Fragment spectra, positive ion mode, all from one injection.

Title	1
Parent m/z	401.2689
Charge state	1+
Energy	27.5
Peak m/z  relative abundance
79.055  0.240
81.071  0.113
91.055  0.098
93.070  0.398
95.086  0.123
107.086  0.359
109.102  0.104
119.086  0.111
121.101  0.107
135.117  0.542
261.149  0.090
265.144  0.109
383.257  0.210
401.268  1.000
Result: The ion is C25H37O4+.
Peak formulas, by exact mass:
79.055: C6H7+
81.071: C6H9+
91.055: C7H7+
93.070: C7H9+
95.086: C7H11+
107.086: C8H11+
109.102: C8H13+
119.086: C9H11+
121.101: C9H13+
135.117: C10H15+
261.149: C16H21O3+ loss of C9H16O
265.144: C15H21O4+ loss of C10H16
383.257: C25H35O3+ loss of H2O
401.268: C25H37O4+ (precursor)

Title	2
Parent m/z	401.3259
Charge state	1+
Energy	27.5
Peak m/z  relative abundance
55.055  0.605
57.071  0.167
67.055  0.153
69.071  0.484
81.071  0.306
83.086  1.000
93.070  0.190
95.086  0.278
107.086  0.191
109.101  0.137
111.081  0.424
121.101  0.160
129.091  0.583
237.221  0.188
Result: The ion is C23H45O5+.
Peak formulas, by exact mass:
55.055: C4H7+
57.071: C4H9+
67.055: C5H7+
69.071: C5H9+
81.071: C6H9+
83.086: C6H11+
93.070: C7H9+
95.086: C7H11+
107.086: C8H11+
109.101: C8H13+
111.081: C7H11O+
121.101: C9H13+
129.091: C7H13O2+
237.221: C16H29O+ loss of C7H16O4

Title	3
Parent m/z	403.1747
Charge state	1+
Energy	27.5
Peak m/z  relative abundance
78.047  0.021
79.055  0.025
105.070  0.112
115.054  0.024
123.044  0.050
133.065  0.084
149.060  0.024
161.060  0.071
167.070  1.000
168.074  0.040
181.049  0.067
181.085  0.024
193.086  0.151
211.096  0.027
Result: The ion is C22H27O7+.
Candidates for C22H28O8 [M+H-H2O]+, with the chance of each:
COc1cc(CC(CO)Oc2c(OC)cc(C=CCO)cc2OC)cc(OC)c1O (19%)
none of these (81%)
Peak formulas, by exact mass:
105.070: C8H9+
123.044: C7H7O2+
133.065: C9H9O+
161.060: C10H9O2+
167.070: C9H11O3+
181.049: C9H9O4+
193.086: C11H13O3+

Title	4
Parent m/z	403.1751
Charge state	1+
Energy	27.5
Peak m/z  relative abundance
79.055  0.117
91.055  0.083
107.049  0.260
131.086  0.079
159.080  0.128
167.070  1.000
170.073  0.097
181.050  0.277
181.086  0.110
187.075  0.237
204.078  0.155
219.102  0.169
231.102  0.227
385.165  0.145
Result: C22H27O7+; most likely C22H26O7 as [M+H]+. No structure assigned.
Peak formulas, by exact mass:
79.055: C6H7+
91.055: C7H7+
107.049: C7H7O+
131.086: C10H11+
159.080: C11H11O+
167.070: C9H11O3+
181.050: C9H9O4+
181.086: C10H13O3+
187.075: C12H11O2+
204.078: C12H12O3+•
219.102: C13H15O3+ loss of C9H12O4
231.102: C14H15O3+ loss of C8H12O4
385.165: C22H25O6+ loss of H2O

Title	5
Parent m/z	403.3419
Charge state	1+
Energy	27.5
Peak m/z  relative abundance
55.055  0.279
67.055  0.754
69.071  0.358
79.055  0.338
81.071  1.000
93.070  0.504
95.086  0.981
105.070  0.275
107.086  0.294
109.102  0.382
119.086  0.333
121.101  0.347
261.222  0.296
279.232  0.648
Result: C23H47O5+; most likely C23H46O5 as [M+H]+. No structure assigned.
Peak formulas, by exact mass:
55.055: C4H7+
67.055: C5H7+
69.071: C5H9+
79.055: C6H7+
81.071: C6H9+
93.070: C7H9+
95.086: C7H11+
105.070: C8H9+
107.086: C8H11+
109.102: C8H13+
119.086: C9H11+
121.101: C9H13+

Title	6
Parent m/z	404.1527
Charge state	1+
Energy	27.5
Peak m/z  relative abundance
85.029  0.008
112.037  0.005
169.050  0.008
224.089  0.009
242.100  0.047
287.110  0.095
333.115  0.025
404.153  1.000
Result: C15H27NNaO10+; most likely C15H27NO10 as [M+Na]+. No structure assigned.
Candidates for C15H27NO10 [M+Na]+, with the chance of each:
CC(C)(COC1OC(CO)C(O)C(O)C1O)C(O)C(=O)NCCC(=O)O (19%)
none of these (81%)
Peak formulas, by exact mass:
85.029: C4H5O2+
112.037: C3H7NNaO2+
169.050: C8H9O4+
224.089: C9H15NNaO4+ loss of C6H12O6
242.100: C9H17NNaO5+ loss of C6H10O5
287.110: C11H20NaO7+ loss of C4H7NO3
333.115: C12H22NaO9+ loss of C3H5NO
404.153: C15H27NNaO10+ (precursor)

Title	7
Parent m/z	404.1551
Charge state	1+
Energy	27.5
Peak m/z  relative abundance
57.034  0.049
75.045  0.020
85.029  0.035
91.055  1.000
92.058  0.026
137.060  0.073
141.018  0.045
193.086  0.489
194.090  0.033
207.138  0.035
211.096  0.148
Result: C17H26NO10+; most likely C17H22O10 as [M+NH4]+. No structure assigned. Class: Organooxygen compounds.
Peak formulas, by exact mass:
57.034: C3H5O+
91.055: C7H7+
137.060: C8H9O2+
141.018: C6H5O4+
193.086: C11H13O3+
211.096: C11H15O4+ loss of C6H11NO6

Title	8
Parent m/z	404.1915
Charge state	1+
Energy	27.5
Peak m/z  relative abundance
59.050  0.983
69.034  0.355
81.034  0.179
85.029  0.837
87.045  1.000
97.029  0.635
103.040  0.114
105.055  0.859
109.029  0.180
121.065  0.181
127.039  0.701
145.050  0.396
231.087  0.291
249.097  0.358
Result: C18H30NO9+; most likely C18H26O9 as [M+NH4]+. No structure assigned.
Peak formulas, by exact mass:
59.050: C3H7O+
69.034: C4H5O+
81.034: C5H5O+
85.029: C4H5O2+
87.045: C4H7O2+
97.029: C5H5O2+
103.040: C4H7O3+
105.055: C4H9O3+
109.029: C6H5O2+
121.065: C8H9O+
127.039: C6H7O3+
145.050: C6H9O4+
231.087: C10H15O6+ loss of C8H15NO3
249.097: C10H17O7+ loss of C8H13NO2

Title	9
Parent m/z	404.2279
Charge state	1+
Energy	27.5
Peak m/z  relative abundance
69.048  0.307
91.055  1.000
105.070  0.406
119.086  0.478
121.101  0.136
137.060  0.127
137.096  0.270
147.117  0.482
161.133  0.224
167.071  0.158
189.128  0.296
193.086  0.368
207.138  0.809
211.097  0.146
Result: C19H34NO8+; most likely C19H30O8 as [M+NH4]+. No structure assigned.
Peak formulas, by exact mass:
91.055: C7H7+
105.070: C8H9+
119.086: C9H11+
121.101: C9H13+
137.060: C8H9O2+
137.096: C9H13O+
147.117: C11H15+
161.133: C12H17+
167.071: C9H11O3+
189.128: C13H17O+
193.086: C11H13O3+
207.138: C13H19O2+ loss of C6H15NO6
211.097: C11H15O4+ loss of C8H19NO4

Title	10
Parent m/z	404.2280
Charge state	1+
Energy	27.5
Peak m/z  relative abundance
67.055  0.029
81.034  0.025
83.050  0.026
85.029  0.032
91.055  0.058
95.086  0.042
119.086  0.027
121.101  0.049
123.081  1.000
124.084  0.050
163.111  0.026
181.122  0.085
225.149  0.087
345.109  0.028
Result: C19H34NO8+; most likely C19H30O8 as [M+NH4]+. No structure assigned.
Candidates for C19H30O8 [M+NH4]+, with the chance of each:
CC1=CC(=O)CC(C)(C)C1C1OC1C(C)OC1OC(CO)C(O)C(O)C1O (in silico) (7%)
CC(=O)CCC1=C(C)C(=O)C(OC2OC(CO)C(O)C(O)C2O)CC1(C)C (6%)
none of these (87%)
Peak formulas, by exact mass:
91.055: C7H7+
95.086: C7H11+
121.101: C9H13+
123.081: C8H11O+
181.122: C11H17O2+
225.149: C13H21O3+ loss of C6H13NO5

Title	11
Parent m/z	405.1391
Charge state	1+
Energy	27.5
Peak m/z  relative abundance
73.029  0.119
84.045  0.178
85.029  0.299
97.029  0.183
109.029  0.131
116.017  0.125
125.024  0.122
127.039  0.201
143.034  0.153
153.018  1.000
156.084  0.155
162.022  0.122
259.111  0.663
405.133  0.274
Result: The ion is C17H25O11+.
Peak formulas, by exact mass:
73.029: C3H5O2+
85.029: C4H5O2+
97.029: C5H5O2+
109.029: C6H5O2+
125.024: C6H5O3+
127.039: C6H7O3+
143.034: C6H7O4+
153.018: C7H5O4+

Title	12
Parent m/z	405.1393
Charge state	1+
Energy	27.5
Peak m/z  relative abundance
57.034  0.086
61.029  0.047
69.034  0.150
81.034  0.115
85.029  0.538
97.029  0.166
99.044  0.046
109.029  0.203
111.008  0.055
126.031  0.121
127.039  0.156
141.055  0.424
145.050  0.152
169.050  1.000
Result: C17H25O11+; most likely C17H24O11 as [M+H]+. No structure assigned.
Peak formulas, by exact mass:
57.034: C3H5O+
61.029: C2H5O2+
69.034: C4H5O+
81.034: C5H5O+
85.029: C4H5O2+
97.029: C5H5O2+
99.044: C5H7O2+
109.029: C6H5O2+
111.008: C5H3O3+
126.031: C6H6O3+•
127.039: C6H7O3+
141.055: C7H9O3+
145.050: C6H9O4+
169.050: C8H9O4+

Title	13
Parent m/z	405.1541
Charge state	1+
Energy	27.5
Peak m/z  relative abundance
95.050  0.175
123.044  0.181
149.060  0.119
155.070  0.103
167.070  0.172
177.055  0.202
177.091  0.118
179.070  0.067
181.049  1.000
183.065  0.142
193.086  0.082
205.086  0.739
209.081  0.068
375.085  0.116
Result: C21H25O8+; most likely C21H24O8 as [M+H]+. No structure assigned.
Candidates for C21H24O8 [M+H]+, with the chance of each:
COc1cc(O)cc(C2OCC3(O)C(c4cc(OC)c(O)c(OC)c4)OCC23)c1 (6%)
COc1cc(O)cc(C2OCC(C(=O)c3cc(OC)c(O)c(OC)c3)C2CO)c1 (in silico) (5%)
none of these (89%)
Peak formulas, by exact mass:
95.050: C6H7O+
123.044: C7H7O2+
149.060: C9H9O2+
155.070: C8H11O3+
167.070: C9H11O3+
177.055: C10H9O3+
177.091: C11H13O2+
179.070: C10H11O3+
181.049: C9H9O4+
183.065: C9H11O4+
193.086: C11H13O3+
205.086: C12H13O3+
209.081: C11H13O4+ loss of C10H12O4

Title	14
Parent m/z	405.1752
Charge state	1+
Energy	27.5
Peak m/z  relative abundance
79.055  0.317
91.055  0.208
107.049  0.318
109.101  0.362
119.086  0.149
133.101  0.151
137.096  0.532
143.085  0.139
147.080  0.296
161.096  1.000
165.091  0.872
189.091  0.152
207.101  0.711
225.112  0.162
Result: C18H29O10+; most likely C18H28O10 as [M+H]+. No structure assigned.
Peak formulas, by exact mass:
79.055: C6H7+
91.055: C7H7+
107.049: C7H7O+
109.101: C8H13+
119.086: C9H11+
133.101: C10H13+
137.096: C9H13O+
143.085: C11H11+
147.080: C10H11O+
161.096: C11H13O+
165.091: C10H13O2+
189.091: C12H13O2+
207.101: C12H15O3+ loss of C6H14O7
225.112: C12H17O4+ loss of C6H12O6

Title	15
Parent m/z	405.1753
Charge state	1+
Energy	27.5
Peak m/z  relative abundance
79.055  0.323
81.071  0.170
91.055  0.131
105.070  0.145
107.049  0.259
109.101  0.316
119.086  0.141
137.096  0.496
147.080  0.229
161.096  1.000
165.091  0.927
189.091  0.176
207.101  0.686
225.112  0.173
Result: C18H29O10+; most likely C18H28O10 as [M+H]+. No structure assigned.
Peak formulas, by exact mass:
79.055: C6H7+
81.071: C6H9+
91.055: C7H7+
105.070: C8H9+
107.049: C7H7O+
109.101: C8H13+
119.086: C9H11+
137.096: C9H13O+
147.080: C10H11O+
161.096: C11H13O+
165.091: C10H13O2+
189.091: C12H13O2+
207.101: C12H15O3+ loss of C6H14O7
225.112: C12H17O4+ loss of C6H12O6

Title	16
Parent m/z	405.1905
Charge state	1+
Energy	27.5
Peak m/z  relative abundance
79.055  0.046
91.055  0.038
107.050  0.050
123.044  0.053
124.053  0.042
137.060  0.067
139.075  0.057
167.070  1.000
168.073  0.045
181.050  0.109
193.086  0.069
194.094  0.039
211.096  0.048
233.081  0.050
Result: C22H29O7+; most likely C22H28O7 as [M+H]+. No structure assigned.
Candidates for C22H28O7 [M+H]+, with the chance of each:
COc1cc(CCC(=O)CC(O)CCc2cc(OC)c(O)c(OC)c2)ccc1O (15%)
COc1cc(CCC2CC(O)CC(c3cc(OC)c(O)c(OC)c3)O2)ccc1O (4%)
none of these (81%)
Peak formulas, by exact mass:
79.055: C6H7+
107.050: C7H7O+
123.044: C7H7O2+
137.060: C8H9O2+
139.075: C8H11O2+
167.070: C9H11O3+
181.050: C9H9O4+
193.086: C11H13O3+
211.096: C11H15O4+ loss of C11H14O3
233.081: C13H13O4+ loss of C9H16O3

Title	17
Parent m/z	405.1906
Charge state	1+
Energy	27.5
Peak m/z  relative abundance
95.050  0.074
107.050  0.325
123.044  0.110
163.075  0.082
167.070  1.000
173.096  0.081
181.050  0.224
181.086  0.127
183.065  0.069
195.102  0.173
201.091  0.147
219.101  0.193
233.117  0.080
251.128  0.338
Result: Putatively Fragransin B2 (C22H28O7, [M+H]+): COc1cc(C2OC(c3cc(OC)c(O)c(OC)c3)C(C)C2C)cc(OC)c1O A positional isomer or stereoisomer could give the same spectrum.
Peak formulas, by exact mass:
95.050: C6H7O+
107.050: C7H7O+
123.044: C7H7O2+
163.075: C10H11O2+
167.070: C9H11O3+
173.096: C12H13O+
181.050: C9H9O4+
181.086: C10H13O3+
183.065: C9H11O4+
195.102: C11H15O3+
201.091: C13H13O2+
219.101: C13H15O3+ loss of C9H14O4
233.117: C14H17O3+ loss of C8H12O4
251.128: C14H19O4+ (piece *C1OC(c2cc(OC)c(O)c(OC)c2)C(C)C1C)

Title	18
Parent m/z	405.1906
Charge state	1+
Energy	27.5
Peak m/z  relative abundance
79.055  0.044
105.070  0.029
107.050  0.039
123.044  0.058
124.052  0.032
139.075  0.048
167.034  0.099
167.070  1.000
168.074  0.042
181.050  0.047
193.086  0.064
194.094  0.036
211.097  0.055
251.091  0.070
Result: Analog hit: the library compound | CCCC1=CC2=C(CO1)C(=O)C(C)(O)C(OC(=O)c1c(C)cc(OC)cc1O)C2 | [M+H]+ | delta +2.0157 | +H2. Likely C22H28O7, observed as [M+H]+. Treat the relationship as a lead only.
Peak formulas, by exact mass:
79.055: C6H7+
105.070: C8H9+
107.050: C7H7O+
139.075: C8H11O2+
167.034: C8H7O4+
167.070: C9H11O3+

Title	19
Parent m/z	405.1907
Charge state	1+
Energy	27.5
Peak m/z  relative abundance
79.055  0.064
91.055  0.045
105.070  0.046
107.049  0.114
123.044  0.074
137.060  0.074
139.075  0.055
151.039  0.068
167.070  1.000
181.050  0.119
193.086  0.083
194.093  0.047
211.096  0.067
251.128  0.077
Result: Formula C22H28O7, ion [M+H]+. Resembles Fragransin B2 (COc1cc(C2OC(c3cc(OC)c(O)c(OC)c3)C(C)C2C)cc(OC)c1O) but not peak for peak; possibly an isomer.
Peak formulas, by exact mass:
105.070: C8H9+
107.049: C7H7O+
123.044: C7H7O2+
137.060: C8H9O2+
167.070: C9H11O3+
181.050: C9H9O4+
211.096: C11H15O4+ loss of C11H14O3
251.128: C14H19O4+ loss of C8H10O3

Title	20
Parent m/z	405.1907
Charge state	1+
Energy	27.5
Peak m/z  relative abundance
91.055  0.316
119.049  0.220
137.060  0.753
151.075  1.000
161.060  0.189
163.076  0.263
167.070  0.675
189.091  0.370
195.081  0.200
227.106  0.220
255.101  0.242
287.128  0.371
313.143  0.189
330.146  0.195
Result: C22H29O7+; most likely C22H28O7 as [M+H]+. No structure assigned.
Peak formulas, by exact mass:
91.055: C7H7+
119.049: C8H7O+
137.060: C8H9O2+
151.075: C9H11O2+
161.060: C10H9O2+
163.076: C10H11O2+
167.070: C9H11O3+
189.091: C12H13O2+
195.081: C14H11O+
227.106: C15H15O2+ loss of C7H14O5
255.101: C16H15O3+ loss of C6H14O4
287.128: C17H19O4+ loss of C5H10O3
313.143: C19H21O4+ loss of C3H8O3
330.146: C19H22O5+•

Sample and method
Source given for the study: Callistemon rigidus
Mass spectrometer: Q Exactive
Dataset: Reference metabolome of Callistemon rigidus, several tissues, redundant spectra removed
